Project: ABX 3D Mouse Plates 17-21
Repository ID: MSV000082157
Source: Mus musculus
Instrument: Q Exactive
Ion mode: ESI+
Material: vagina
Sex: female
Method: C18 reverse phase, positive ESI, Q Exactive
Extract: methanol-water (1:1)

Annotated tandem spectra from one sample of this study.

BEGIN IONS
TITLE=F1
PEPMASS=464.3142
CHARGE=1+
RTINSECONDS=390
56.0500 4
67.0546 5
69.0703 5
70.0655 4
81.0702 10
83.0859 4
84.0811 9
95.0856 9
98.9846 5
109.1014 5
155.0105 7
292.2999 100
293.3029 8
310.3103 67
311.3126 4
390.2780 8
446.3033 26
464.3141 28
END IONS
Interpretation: Fragment formulas: 446.3033 C23H45NO5P+, 310.3103 C20H40NO+, 292.2999 C20H38N+, 81.0702 C6H9+. Likely formula C23H46NO6P ([M+H]+, ion C23H47NO6P+). Class: Glycerophospholipids. (p = 0.98).
Possible structures for C23H46NO6P [M+H]+ (probability): CCCCCC=CCC=CCCCCCCCCNCCOP(=O)(O)OCC(O)CO (in silico): 13%; something else: 87%

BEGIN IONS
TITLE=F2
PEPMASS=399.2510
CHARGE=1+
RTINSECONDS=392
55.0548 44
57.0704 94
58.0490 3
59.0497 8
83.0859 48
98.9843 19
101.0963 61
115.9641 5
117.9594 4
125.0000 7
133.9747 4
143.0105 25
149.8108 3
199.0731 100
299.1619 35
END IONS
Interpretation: Best structure, with high confidence: Tri(butoxyethyl)phosphate, CCCCOCCOP(=O)(OCCOCCCC)OCCOCCCC (C18H39O7P, [M+H]+). Class: Organic phosphoric acids and derivatives. (p = 0.97).
Possible structures for C18H39O7P [M+H]+ (probability): Tri(butoxyethyl)phosphate, CCCCOCCOP(=O)(OCCOCCCC)OCCOCCCC: 97%; something else: 3%

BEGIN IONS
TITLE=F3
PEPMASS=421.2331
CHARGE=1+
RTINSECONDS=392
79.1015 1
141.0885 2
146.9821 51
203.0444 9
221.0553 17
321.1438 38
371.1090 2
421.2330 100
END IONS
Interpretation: Likely formula C18H39O7P ([M+Na]+, ion C18H39NaO7P+). Class: Organic phosphoric acids and derivatives. (p = 1.00).
Possible structures for C18H39O7P [M+Na]+ (probability): Tri(butoxyethyl)phosphate, CCCCOCCOP(=O)(OCCOCCCC)OCCOCCCC: 17%; something else: 83%

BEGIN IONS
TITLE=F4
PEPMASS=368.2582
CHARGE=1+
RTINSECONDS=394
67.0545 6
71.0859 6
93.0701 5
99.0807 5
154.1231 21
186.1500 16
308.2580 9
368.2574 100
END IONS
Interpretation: Fragment formulas: 186.1500 C10H20NO2+, 154.1231 C9H16NO+, 67.0545 C5H7+. Composition C24H34NO2+; not identified further. (p = 0.97)

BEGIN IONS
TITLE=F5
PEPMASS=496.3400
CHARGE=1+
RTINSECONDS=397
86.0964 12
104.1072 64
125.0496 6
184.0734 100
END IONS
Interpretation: Composition C24H51NO7P+; not identified further. Class: Glycerophospholipids. (p = 1.00)

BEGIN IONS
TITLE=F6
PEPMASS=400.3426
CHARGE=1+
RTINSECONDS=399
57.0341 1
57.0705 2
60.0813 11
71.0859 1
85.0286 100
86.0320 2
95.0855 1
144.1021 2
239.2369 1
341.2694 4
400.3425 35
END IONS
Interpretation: Composition C23H46NO4+; not identified further. Class: Fatty Acyls. (p = 1.00)

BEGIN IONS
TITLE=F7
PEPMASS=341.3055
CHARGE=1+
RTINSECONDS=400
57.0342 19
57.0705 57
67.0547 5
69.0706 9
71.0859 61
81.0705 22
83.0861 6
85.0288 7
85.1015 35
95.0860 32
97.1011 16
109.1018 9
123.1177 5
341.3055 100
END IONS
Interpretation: Fragments: 85.1015 C6H13+, 71.0859 C5H11+, 57.0705 C4H9+. Composition C21H41O3+; not identified further. Class: Glycerolipids. (p = 1.00)

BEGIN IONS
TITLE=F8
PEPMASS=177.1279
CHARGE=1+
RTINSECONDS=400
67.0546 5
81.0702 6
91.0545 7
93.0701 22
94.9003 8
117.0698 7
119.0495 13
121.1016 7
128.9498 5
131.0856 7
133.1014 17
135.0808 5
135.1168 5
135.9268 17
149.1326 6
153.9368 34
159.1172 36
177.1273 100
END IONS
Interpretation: Fragments: 159.1172 C12H15+, 93.0701 C7H9+. Composition C12H17O+; not identified further. (p = 1.00)
